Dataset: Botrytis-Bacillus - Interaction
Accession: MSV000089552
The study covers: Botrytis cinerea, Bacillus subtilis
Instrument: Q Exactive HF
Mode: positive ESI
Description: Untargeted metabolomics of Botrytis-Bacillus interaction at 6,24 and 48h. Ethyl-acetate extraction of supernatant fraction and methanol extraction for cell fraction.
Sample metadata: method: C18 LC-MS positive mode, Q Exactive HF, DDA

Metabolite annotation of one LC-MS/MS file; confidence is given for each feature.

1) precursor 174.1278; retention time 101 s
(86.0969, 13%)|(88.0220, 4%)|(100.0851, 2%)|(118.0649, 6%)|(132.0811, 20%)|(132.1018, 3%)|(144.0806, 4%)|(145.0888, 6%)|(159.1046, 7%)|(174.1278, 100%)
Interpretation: Composition C12H16N+; not identified further. (p = 1.00).
Structure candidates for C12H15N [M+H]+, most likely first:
- 2,2,4-Trimethyl-1,2-dihydroquinoline, CC1=CC(C)(C)Nc2ccccc21 0.35
- not listed 0.65
Fragment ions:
- 86.0969: C5H12N+
- 118.0649: C8H8N+
- 132.0811: C9H10N+
- 144.0806: C10H10N+
- 145.0888: C10H11N+•
- 159.1046: C11H13N+•
- 174.1278: precursor

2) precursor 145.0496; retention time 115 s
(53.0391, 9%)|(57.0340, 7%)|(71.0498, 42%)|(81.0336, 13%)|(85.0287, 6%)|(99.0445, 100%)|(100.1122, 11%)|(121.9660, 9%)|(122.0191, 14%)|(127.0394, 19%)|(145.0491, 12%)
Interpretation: Composition C6H9O4+; not identified further. May be an in-source fragment. (p = 1.00).
Fragment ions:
- 53.0391: C4H5+
- 57.0340: C3H5O+
- 71.0498: C4H7O+
- 81.0336: C5H5O+
- 85.0287: C4H5O2+
- 99.0445: C5H7O2+
- 127.0394: C6H7O3+
- 145.0491: precursor

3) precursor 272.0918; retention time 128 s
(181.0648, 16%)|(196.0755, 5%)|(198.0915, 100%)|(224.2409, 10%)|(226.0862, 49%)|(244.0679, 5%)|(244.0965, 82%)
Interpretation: Composition C15H14NO4+; not identified further. Class: Carboxylic acids and derivatives. (p = 0.99).
Structure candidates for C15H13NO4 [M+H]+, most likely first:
- O=Cc1ccc2n1C(Cc1ccc(O)cc1)C(=O)OC2 0.10
- not listed 0.90
Fragment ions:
- 181.0648: C13H9O+
- 196.0755: C13H10NO+
- 198.0915: C13H12NO+
- 226.0862: C14H12NO2+
- 244.0965: C14H14NO3+

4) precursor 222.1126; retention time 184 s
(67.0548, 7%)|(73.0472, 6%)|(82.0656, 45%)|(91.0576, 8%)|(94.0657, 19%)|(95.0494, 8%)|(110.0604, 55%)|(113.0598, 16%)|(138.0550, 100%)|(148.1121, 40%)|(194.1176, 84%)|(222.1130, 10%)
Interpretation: C12H16NO3+; most likely C12H15NO3 as [M+H]+. No structure assigned. (p = 0.80).
Structure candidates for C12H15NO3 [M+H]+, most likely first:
- CCC(C)C1C(=O)OCc2ccc(C=O)n21 0.31
- Cc1ccc(C=O)n1C1C(=O)OC(C)C1C (in silico) 0.03
- not listed 0.66
Fragment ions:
- 67.0548: C5H7+
- 82.0656: C5H8N+
- 94.0657: C6H8N+
- 95.0494: C6H7O+
- 110.0604: C6H8NO+
- 113.0598: C6H9O2+
- 138.0550: C7H8NO2+
- 148.1121: C10H14N+
- 194.1176: C11H16NO2+
- 222.1130: precursor

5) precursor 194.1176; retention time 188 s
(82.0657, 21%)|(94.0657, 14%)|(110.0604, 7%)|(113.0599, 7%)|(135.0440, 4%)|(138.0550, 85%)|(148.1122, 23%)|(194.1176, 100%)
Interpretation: C11H16NO2+; most likely C11H15NO2 as [M+H]+. No structure assigned. (p = 0.96).
Fragment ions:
- 82.0657: C5H8N+
- 94.0657: C6H8N+
- 110.0604: C6H8NO+
- 113.0599: C6H9O2+
- 135.0440: C8H7O2+
- 138.0550: C7H8NO2+
- 148.1122: C10H14N+
- 194.1176: precursor

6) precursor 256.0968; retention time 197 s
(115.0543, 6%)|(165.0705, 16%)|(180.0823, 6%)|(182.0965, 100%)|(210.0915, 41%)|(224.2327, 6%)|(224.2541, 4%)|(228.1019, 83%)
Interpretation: C15H14NO3+; most likely C15H13NO3 as [M+H]+. No structure assigned. (p = 0.80).
Structure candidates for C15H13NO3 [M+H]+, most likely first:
- O=Cc1ccc2n1C(Cc1ccccc1)C(=O)OC2 0.31
- not listed 0.69
Fragment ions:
- 115.0543: C9H7+
- 165.0705: C13H9+
- 182.0965: C13H12N+
- 210.0915: C14H12NO+
- 228.1019: C14H14NO2+

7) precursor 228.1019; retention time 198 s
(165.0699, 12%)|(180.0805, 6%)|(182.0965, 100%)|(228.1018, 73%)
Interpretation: Composition C14H14NO2+; not identified further. (p = 1.00).
Fragment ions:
- 165.0699: C13H9+
- 180.0805: C13H10N+
- 182.0965: C13H12N+
- 228.1018: precursor

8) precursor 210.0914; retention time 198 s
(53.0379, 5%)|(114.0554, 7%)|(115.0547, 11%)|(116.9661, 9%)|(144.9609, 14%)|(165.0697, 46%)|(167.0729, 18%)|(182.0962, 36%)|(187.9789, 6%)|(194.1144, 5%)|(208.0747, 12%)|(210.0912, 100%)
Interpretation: Composition C14H12NO+; not identified further. (p = 1.00).
Fragment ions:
- 53.0379: C4H5+
- 115.0547: C9H7+
- 165.0697: C13H9+
- 167.0729: C12H9N+•
- 182.0962: C13H12N+
- 210.0912: precursor

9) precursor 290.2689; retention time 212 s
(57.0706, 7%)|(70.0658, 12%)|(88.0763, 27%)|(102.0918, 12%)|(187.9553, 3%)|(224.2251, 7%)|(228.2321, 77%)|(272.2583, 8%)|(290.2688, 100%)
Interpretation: C16H36NO3+; most likely C16H35NO3 as [M+H]+. No structure assigned. (p = 0.78).
Structure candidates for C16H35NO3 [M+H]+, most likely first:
- N,N-bis(2-hydroxyethyl)dodecan-1-amine oxide, CCCCCCCCCCCC[N+]([O-])(CCO)CCO 0.23
- 2-[decyl-[2-(2-hydroxyethoxy)ethyl]amino]ethanol, CCCCCCCCCCN(CCO)CCOCCO 0.21
- 1-[bis(2-hydroxyethyl)amino]dodecan-2-ol, CCCCCCCCCCC(O)CN(CCO)CCO 0.05
- not listed 0.51
Fragment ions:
- 57.0706: C4H9+
- 70.0658: C4H8N+
- 88.0763: C4H10NO+
- 102.0918: C5H12NO+
- 228.2321: C14H30NO+
- 272.2583: C16H34NO2+
- 290.2688: precursor

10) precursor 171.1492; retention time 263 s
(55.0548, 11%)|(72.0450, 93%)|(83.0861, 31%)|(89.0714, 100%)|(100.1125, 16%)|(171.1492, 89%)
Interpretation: C9H19N2O+; most likely C9H18N2O as [M+H]+. No structure assigned. (p = 0.90).
Structure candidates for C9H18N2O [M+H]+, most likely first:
- 3-Cyclohexyl-1,1-dimethylurea, CN(C)C(=O)NC1CCCCC1 0.28
- not listed 0.72
Fragment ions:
- 55.0548: C4H7+
- 72.0450: C3H6NO+
- 83.0861: C6H11+
- 89.0714: C3H9N2O+
- 100.1125: C6H14N+
- 171.1492: precursor

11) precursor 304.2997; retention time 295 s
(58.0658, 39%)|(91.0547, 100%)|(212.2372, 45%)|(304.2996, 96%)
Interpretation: Benzododecinium, CCCCCCCCCCCC[N+](C)(C)Cc1ccccc1 or a close isomer (C21H38N, [M]+). (p = 0.97).
Structure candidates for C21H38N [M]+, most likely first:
- Benzododecinium, CCCCCCCCCCCC[N+](C)(C)Cc1ccccc1 0.97
- not listed 0.03
Fragment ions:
- 58.0658: C3H8N+
- 91.0547: C7H7+
- 212.2372: C14H30N+
- 304.2996: precursor

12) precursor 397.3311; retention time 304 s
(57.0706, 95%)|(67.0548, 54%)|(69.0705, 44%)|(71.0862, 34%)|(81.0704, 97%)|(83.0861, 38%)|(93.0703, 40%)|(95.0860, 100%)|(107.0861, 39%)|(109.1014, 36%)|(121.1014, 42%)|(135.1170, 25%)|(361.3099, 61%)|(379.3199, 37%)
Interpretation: Composition C24H45O4+; not identified further. (p = 0.97).
Fragment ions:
- 57.0706: C4H9+
- 67.0548: C5H7+
- 69.0705: C5H9+
- 71.0862: C5H11+
- 81.0704: C6H9+
- 83.0861: C6H11+
- 93.0703: C7H9+
- 95.0860: C7H11+
- 107.0861: C8H11+
- 109.1014: C8H13+
- 121.1014: C9H13+
- 135.1170: C10H15+

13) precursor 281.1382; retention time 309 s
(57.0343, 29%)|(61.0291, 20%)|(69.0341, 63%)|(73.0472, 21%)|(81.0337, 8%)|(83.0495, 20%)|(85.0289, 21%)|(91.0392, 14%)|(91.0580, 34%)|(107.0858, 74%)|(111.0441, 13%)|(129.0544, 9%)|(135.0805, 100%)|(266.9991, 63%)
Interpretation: Composition C15H21O5+; not identified further. (p = 0.99).
Structure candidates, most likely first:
- Cc1ccc(C2OC(CO)C(O)C(C(O)CO)O2)cc1C as [M+H-H2O]+ 0.08
- Cc1ccc(C2OCC3OCC(O)C(O)C3O2)cc1C as [M+H]+ (in silico) 0.04
- not listed 0.88
Fragment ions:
- 57.0343: C3H5O+
- 61.0291: C2H5O2+
- 69.0341: C4H5O+
- 81.0337: C5H5O+
- 83.0495: C5H7O+
- 85.0289: C4H5O2+
- 91.0392: C3H7O3+
- 107.0858: C8H11+
- 111.0441: C6H7O2+
- 129.0544: C6H9O3+
- 135.0805: C9H11O+

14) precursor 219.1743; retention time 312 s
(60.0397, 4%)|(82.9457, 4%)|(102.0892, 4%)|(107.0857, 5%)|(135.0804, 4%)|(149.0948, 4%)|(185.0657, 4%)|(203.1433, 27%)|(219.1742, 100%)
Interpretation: Composition C15H23O+; not identified further. (p = 0.98).
Structure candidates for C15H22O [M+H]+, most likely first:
- Mustakone, CC1=CC(=O)C2C3C(C(C)C)CCC2(C)C13 0.16
- Vulgarone, CC1=CC(=O)C2C3C1C2(C)CCCC3(C)C 0.04
- not listed 0.80
Fragment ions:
- 107.0857: C8H11+
- 135.0804: C9H11O+
- 203.1433: C14H19O+
- 219.1742: precursor

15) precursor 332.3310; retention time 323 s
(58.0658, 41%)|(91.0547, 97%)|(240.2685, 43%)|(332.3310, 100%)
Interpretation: Benzyl-dimethyl-tetradecylammonium, CCCCCCCCCCCCCC[N+](C)(C)Cc1ccccc1 or a close isomer (C23H42N, [M]+). (p = 0.97).
Structure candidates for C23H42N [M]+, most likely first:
- Benzyl-dimethyl-tetradecylammonium, CCCCCCCCCCCCCC[N+](C)(C)Cc1ccccc1 0.97
- not listed 0.03
Fragment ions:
- 58.0658: C3H8N+
- 91.0547: C7H7+
- 240.2685: C16H34N+
- 332.3310: precursor

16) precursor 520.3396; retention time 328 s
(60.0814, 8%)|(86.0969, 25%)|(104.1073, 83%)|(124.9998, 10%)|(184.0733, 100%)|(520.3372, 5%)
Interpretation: Lipid: LPC 18:2 (C26H50NO7P, [M+H]+).
Fragment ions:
- 60.0814: C3H10N+
- 86.0969: C5H12N+
- 104.1073: C5H14NO+
- 124.9998: C2H6O4P+
- 184.0733: C5H15NO4P+
- 520.3372: precursor

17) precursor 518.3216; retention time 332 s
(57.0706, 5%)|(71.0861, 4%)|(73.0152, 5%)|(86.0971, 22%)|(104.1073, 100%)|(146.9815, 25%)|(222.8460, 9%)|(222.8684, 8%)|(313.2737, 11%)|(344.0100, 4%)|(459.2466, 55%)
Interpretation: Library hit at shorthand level: LPC 16:0 | C24H50NO7P | [M+Na]+.
Fragment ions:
- 57.0706: C4H9+
- 71.0861: C5H11+
- 86.0971: C5H12N+
- 104.1073: C5H14NO+
- 146.9815: C2H5NaO4P+
- 313.2737: C19H37O3+

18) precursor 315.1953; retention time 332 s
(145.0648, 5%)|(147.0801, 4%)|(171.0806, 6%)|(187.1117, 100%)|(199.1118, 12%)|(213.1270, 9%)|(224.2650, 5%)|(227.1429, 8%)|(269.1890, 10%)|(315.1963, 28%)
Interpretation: [M+H]+, C20H26O3, CC(C)c1ccc2c(c1)C(=O)CC1C(C)(C(=O)O)CCCC21C, 1,4a-dimethyl-9-oxo-7-propan-2-yl-3,4,10,10a-tetrahydro-2H-phenanthrene-1-carboxylic acid [level 2].
Fragment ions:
- 145.0648: C10H9O+
- 147.0801: C10H11O+
- 171.0806: C12H11O+
- 187.1117: C13H15O+
- 199.1118: C14H15O+
- 213.1270: C15H17O+
- 227.1429: C16H19O+
- 315.1963: precursor

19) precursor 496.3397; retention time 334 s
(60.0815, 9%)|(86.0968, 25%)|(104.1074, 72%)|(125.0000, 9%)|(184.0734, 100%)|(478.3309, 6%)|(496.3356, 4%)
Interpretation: Lipid: LPC 16:0 (C24H50NO7P, [M+H]+).
Fragment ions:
- 60.0815: C3H10N+
- 86.0968: C5H12N+
- 104.1074: C5H14NO+
- 125.0000: C2H6O4P+
- 184.0734: C5H15NO4P+
- 478.3309: C24H49NO6P+
- 496.3356: precursor

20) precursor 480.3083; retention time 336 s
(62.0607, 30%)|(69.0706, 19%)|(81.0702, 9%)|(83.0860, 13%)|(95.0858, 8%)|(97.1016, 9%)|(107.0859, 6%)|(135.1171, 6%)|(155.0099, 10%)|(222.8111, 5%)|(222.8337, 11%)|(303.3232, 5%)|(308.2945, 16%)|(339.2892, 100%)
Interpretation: Lipid: LPE 18:1 (C23H46NO7P, [M+H]+).
Fragment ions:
- 62.0607: C2H8NO+
- 69.0706: C5H9+
- 81.0702: C6H9+
- 83.0860: C6H11+
- 95.0858: C7H11+
- 97.1016: C7H13+
- 107.0859: C8H11+
- 135.1171: C10H15+
- 155.0099: C3H8O5P+
